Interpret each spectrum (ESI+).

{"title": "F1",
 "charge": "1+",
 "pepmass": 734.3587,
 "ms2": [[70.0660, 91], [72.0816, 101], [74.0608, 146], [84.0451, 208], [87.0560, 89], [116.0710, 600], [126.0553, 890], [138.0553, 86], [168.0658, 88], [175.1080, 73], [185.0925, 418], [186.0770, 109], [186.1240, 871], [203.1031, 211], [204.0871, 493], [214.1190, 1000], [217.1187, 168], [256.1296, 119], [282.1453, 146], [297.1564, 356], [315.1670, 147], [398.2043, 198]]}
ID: Ion C30H52N7O14+, likely [M+H]+ of C30H51N7O14; structure open. RT 448 s.
Peak assignments: 70.0660: C4H8N+; 72.0816: C4H10N+; 74.0608: C3H8NO+; 84.0451: C4H6NO+; 87.0560: C3H7N2O+; 116.0710: C5H10NO2+; 126.0553: C6H8NO2+; 138.0553: C7H8NO2+; 168.0658: C8H10NO3+; 175.1080: C7H15N2O3+; 185.0925: C8H13N2O3+; 186.0770: C8H12NO4+; 186.1240: C8H16N3O2+; 203.1031: C8H15N2O4+; 204.0871: C8H14NO5+; 214.1190: C9H16N3O3+; 217.1187: C9H17N2O4+; 256.1296: C11H18N3O4+; 282.1453: C13H20N3O4+

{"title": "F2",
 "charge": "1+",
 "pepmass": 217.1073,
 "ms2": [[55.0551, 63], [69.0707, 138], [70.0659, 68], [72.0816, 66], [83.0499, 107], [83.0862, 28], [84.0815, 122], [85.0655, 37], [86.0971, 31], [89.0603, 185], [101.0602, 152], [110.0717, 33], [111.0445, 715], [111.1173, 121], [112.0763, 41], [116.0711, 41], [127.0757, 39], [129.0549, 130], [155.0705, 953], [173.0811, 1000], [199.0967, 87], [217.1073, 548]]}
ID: Unassigned. RT 452 s.

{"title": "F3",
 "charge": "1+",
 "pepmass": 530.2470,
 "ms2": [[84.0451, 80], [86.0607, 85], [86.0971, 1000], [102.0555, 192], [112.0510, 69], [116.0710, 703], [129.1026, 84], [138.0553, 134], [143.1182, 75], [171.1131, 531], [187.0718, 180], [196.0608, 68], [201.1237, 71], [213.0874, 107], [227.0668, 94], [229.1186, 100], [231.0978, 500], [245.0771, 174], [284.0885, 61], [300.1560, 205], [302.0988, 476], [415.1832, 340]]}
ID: Ion C22H36N5O10+, likely [M+H]+ of C22H35N5O10; structure open. Class: Polypeptides. RT 454 s.
Peak assignments: 84.0451: C4H6NO+; 86.0607: C4H8NO+; 86.0971: C5H12N+; 102.0555: C4H8NO2+; 112.0510: C4H6N3O+; 116.0710: C5H10NO2+; 129.1026: C6H13N2O+; 138.0553: C7H8NO2+; 143.1182: C7H15N2O+; 171.1131: C8H15N2O2+; 187.0718: C7H11N2O4+; 196.0608: C9H10NO4+; 201.1237: C9H17N2O3+; 213.0874: C9H13N2O4+; 227.0668: C9H11N2O5+; 229.1186: C10H17N2O4+; 231.0978: C9H15N2O5+; 245.0771: C9H13N2O6+; 284.0885: C11H14N3O6+; 300.1560: C13H22N3O5+; 302.0988: C11H16N3O7+; 415.1832: C17H27N4O8+

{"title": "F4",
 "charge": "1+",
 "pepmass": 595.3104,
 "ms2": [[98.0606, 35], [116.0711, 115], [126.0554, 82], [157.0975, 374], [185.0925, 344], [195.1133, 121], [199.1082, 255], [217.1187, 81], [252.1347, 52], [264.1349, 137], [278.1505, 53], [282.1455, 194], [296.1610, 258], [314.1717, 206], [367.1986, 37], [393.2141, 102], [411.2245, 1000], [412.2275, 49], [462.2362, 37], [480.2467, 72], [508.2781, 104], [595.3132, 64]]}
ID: Ion C27H43N6O9+, likely [M+H]+ of C27H42N6O9; structure open. RT 456 s.
Peak assignments: 116.0711: C5H10NO2+; 126.0554: C6H8NO2+; 157.0975: C7H13N2O2+; 185.0925: C8H13N2O3+; 195.1133: C10H15N2O2+; 199.1082: C9H15N2O3+; 217.1187: C9H17N2O4+; 252.1347: C12H18N3O3+; 264.1349: C13H18N3O3+; 278.1505: C14H20N3O3+; 282.1455: C13H20N3O4+; 296.1610: C14H22N3O4+; 314.1717: C14H24N3O5+; 411.2245: C19H31N4O6+; 480.2467: C22H34N5O7+; 508.2781: C24H38N5O7+ (C3H5NO2 lost); 595.3132: precursor
Candidates for C27H42N6O9 [M+H]+, with the chance of each: 22% CC(O)C(NC(=O)C1CCCN1C(=O)C1CCCN1C(=O)C1CCCN1C(=O)C(N)CO)C(=O)N1CCCC1C(=O)O (in silico); 78% other

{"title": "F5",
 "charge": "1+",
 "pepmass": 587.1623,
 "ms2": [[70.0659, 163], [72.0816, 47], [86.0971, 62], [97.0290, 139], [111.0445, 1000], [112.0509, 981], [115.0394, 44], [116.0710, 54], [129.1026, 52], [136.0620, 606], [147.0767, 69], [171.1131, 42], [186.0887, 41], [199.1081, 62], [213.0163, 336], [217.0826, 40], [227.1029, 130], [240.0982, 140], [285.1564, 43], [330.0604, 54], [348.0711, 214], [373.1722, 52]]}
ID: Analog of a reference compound (Nc1ccn(C2OC(CO)C(OP(=O)(O)OCC3OC(n4cnc5c(N)ncnc54)C(O)C3O)C2O)c(=O)n1); mass difference +14.0157, +CH2. Ion C20H28N8O11P+, neutral C20H27N8O11P. Treat the relationship as a lead only. RT 458 s.
Peak assignments: 70.0659: C4H8N+; 72.0816: C4H10N+; 86.0971: C5H12N+; 97.0290: C5H5O2+; 111.0445: C6H7O2+; 112.0509: C4H6N3O+; 115.0394: C5H7O3+; 116.0710: C5H10NO2+; 129.1026: C6H13N2O+; 147.0767: C5H11N2O3+

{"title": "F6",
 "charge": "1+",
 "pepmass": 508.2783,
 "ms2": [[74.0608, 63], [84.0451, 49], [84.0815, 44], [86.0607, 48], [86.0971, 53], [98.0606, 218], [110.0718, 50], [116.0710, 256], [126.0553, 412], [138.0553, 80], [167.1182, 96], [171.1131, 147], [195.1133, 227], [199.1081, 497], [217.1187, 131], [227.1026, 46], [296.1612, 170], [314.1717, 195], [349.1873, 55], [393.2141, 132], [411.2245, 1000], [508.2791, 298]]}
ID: Ion C24H38N5O7+, likely [M+H]+ of C24H37N5O7; structure open. RT 459 s.
Peak assignments: 74.0608: C3H8NO+; 84.0451: C4H6NO+; 84.0815: C5H10N+; 86.0607: C4H8NO+; 86.0971: C5H12N+; 98.0606: C5H8NO+; 110.0718: C5H8N3+; 116.0710: C5H10NO2+; 126.0553: C6H8NO2+; 138.0553: C7H8NO2+; 167.1182: C9H15N2O+; 171.1131: C8H15N2O2+; 195.1133: C10H15N2O2+; 199.1081: C9H15N2O3+; 217.1187: C9H17N2O4+; 296.1612: C14H22N3O4+; 314.1717: C14H24N3O5+; 349.1873: C17H25N4O4+; 393.2141: C19H29N4O5+; 411.2245: C19H31N4O6+ (C5H7NO lost); 508.2791: precursor
Candidates for C24H37N5O7 [M+H]+, with the chance of each: 13% CC(O)C(NC(=O)C1CCCN1C(=O)C1CCCN1C(=O)C1CCCN1)C(=O)N1CCCC1C(=O)O (in silico); 10% CC(O)C(NC(=O)C1CCCN1C(=O)C1CCCN1)C(=O)N1CCCC1C(=O)N1CCCC1C(=O)O; 77% other

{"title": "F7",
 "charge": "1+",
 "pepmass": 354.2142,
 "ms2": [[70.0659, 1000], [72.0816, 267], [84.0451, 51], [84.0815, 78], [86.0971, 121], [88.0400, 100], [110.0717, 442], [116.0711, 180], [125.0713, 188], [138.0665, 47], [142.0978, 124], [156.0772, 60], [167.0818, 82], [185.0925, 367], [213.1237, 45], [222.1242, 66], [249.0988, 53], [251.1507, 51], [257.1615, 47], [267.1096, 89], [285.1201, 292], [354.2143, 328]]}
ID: Ion C16H28N5O4+, likely [M+H]+ of C16H27N5O4; structure open. RT 463 s.
Peak assignments: 70.0659: C4H8N+; 72.0816: C4H10N+; 84.0451: C4H6NO+; 84.0815: C5H10N+; 86.0971: C5H12N+; 88.0400: C3H6NO2+; 110.0717: C5H8N3+; 116.0711: C5H10NO2+; 125.0713: C6H9N2O+; 138.0665: C6H8N3O+; 142.0978: C6H12N3O+; 156.0772: C6H10N3O2+; 167.0818: C8H11N2O2+; 185.0925: C8H13N2O3+; 213.1237: C10H17N2O3+; 222.1242: C11H16N3O2+; 251.1507: C12H19N4O2+; 257.1615: C11H21N4O3+ (C5H7NO lost); 267.1096: C11H15N4O4+ (C5H13N lost); 354.2143: precursor

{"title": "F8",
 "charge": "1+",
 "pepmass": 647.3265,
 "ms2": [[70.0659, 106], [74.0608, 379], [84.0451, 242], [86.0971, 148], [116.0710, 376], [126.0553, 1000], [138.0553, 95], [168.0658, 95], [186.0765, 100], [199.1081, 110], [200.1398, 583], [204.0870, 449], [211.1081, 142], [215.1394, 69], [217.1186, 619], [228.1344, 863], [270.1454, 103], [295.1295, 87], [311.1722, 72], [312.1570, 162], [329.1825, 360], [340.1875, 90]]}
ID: Composition C27H47N6O12+; not identified further. RT 468 s.
Peak assignments: 70.0659: C4H8N+; 74.0608: C3H8NO+; 84.0451: C4H6NO+; 86.0971: C5H12N+; 116.0710: C5H10NO2+; 126.0553: C6H8NO2+; 138.0553: C7H8NO2+; 168.0658: C8H10NO3+; 186.0765: C8H12NO4+; 199.1081: C9H15N2O3+; 200.1398: C9H18N3O2+; 204.0870: C8H14NO5+; 211.1081: C10H15N2O3+; 215.1394: C10H19N2O3+; 217.1186: C9H17N2O4+; 228.1344: C10H18N3O3+; 270.1454: C12H20N3O4+; 295.1295: C14H19N2O5+; 312.1570: C14H22N3O5+; 340.1875: C16H26N3O5+

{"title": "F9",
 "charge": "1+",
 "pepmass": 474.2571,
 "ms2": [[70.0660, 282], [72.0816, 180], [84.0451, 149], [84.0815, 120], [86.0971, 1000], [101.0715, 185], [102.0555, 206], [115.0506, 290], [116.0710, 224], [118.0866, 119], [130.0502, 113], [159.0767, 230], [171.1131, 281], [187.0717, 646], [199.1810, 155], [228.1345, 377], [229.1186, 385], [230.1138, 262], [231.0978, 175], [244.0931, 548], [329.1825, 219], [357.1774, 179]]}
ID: Ion C20H36N5O8+, likely [M+H]+ of C20H35N5O8; structure open. RT 474 s.
Peak assignments: 70.0660: C4H8N+; 72.0816: C4H10N+; 84.0451: C4H6NO+; 84.0815: C5H10N+; 86.0971: C5H12N+; 101.0715: C4H9N2O+; 102.0555: C4H8NO2+; 115.0506: C4H7N2O2+; 116.0710: C5H10NO2+; 118.0866: C5H12NO2+; 130.0502: C5H8NO3+; 159.0767: C6H11N2O3+; 171.1131: C8H15N2O2+; 187.0717: C7H11N2O4+; 199.1810: C11H23N2O+; 228.1345: C10H18N3O3+; 229.1186: C10H17N2O4+; 230.1138: C9H16N3O4+; 231.0978: C9H15N2O5+; 244.0931: C9H14N3O5+; 329.1825: C14H25N4O5+; 357.1774: C15H25N4O6+

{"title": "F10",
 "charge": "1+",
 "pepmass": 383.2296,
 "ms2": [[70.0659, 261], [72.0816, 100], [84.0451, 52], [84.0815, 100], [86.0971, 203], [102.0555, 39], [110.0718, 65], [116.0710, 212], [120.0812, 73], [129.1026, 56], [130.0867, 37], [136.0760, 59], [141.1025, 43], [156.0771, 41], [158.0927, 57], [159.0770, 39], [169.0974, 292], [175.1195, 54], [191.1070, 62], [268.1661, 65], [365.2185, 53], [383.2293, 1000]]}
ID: Ion C18H31N4O5+, likely [M+H]+ of C18H30N4O5; structure open. RT 476 s.
Peak assignments: 70.0659: C4H8N+; 72.0816: C4H10N+; 84.0451: C4H6NO+; 84.0815: C5H10N+; 86.0971: C5H12N+; 102.0555: C4H8NO2+; 110.0718: C5H8N3+; 116.0710: C5H10NO2+; 120.0812: C8H10N+; 129.1026: C6H13N2O+; 130.0867: C6H12NO2+; 136.0760: C8H10NO+; 141.1025: C7H13N2O+; 156.0771: C6H10N3O2+; 158.0927: C6H12N3O2+; 159.0770: C6H11N2O3+; 169.0974: C8H13N2O2+; 175.1195: C6H15N4O2+; 191.1070: C12H15O2+; 268.1661: C13H22N3O3+; 365.2185: C18H29N4O4+ (H2O lost); 383.2293: precursor

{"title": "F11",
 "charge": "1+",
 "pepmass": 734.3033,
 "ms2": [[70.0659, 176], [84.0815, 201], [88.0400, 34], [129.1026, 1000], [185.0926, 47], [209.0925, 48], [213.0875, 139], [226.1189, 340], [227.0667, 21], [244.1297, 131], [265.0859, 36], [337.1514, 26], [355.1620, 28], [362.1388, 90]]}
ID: Composition C29H48N7O13S+; not identified further. RT 478 s.
Peak assignments: 70.0659: C4H8N+; 84.0815: C5H10N+; 129.1026: C6H13N2O+; 185.0926: C8H13N2O3+; 209.0925: C10H13N2O3+; 213.0875: C9H13N2O4+; 226.1189: C10H16N3O3+; 244.1297: C10H18N3O4+

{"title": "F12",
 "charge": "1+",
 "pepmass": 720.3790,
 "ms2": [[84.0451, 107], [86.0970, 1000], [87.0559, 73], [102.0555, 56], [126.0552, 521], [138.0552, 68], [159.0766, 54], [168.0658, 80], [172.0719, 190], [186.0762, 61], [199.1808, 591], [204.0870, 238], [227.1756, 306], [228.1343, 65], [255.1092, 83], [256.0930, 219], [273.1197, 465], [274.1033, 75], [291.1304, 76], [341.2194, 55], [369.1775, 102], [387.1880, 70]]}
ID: Ion C30H54N7O13+, likely [M+H]+ of C30H53N7O13; structure open. Class: Polypeptides. RT 478 s.
Peak assignments: 84.0451: C4H6NO+; 86.0970: C5H12N+; 87.0559: C3H7N2O+; 102.0555: C4H8NO2+; 126.0552: C6H8NO2+; 138.0552: C7H8NO2+; 159.0766: C6H11N2O3+; 168.0658: C8H10NO3+; 172.0719: C6H10N3O3+; 186.0762: C8H12NO4+; 199.1808: C11H23N2O+; 204.0870: C8H14NO5+; 227.1756: C12H23N2O2+; 256.0930: C10H14N3O5+; 291.1304: C10H19N4O6+

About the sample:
Organism: Mus musculus
Acquired on: Q-Exactive
Study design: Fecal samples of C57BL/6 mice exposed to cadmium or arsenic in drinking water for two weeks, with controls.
Time: 2 weeks exposure
Strain: C57BL/6
Medium: drinking water
Method: nanoLC Q-Exactive positive DDA
Material: feces
Dataset: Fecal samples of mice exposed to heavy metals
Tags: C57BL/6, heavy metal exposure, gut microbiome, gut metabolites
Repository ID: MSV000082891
